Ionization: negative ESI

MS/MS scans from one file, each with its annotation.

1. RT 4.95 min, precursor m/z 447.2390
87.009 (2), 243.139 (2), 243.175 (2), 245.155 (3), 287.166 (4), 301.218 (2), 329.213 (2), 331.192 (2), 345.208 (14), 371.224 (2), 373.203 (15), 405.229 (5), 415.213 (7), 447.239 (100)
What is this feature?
Ion formula C25H35O7-; adduct and structure open. Estimated probability 1.00.

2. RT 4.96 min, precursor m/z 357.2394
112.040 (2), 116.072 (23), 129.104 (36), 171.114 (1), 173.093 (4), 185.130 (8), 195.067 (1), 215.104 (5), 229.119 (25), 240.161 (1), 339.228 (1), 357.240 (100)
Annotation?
Ion formula C18H33N2O5-; adduct and structure open. Class: Carboxylic acids and derivatives. Estimated probability 0.99.

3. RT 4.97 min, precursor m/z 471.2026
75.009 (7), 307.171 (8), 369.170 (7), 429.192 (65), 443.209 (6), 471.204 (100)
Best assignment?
Ion formula C26H31O8-; adduct and structure open. Estimated probability 0.93.

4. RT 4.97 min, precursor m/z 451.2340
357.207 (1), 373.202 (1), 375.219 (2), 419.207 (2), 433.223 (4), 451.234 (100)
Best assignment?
Ion formula C24H35O8-; adduct and structure open. Estimated probability 1.00.

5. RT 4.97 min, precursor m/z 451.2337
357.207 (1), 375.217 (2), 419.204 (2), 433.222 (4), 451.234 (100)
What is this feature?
C24H35O8-; most likely C24H36O8 as [M-H]-. No structure assigned. Estimated probability 0.98.

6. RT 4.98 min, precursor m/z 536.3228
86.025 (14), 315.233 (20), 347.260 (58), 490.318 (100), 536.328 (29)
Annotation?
Ion formula C29H46NO8-; adduct and structure open. Estimated probability 0.96.

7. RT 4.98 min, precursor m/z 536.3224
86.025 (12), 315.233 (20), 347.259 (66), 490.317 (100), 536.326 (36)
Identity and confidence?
Ion formula C29H46NO8-; adduct and structure open. Estimated probability 0.96.

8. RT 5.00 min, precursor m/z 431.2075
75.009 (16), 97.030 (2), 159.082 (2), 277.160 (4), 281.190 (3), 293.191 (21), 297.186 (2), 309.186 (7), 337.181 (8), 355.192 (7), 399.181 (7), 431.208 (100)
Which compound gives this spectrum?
Ion formula C24H31O7-; adduct and structure open. Estimated probability 1.00.
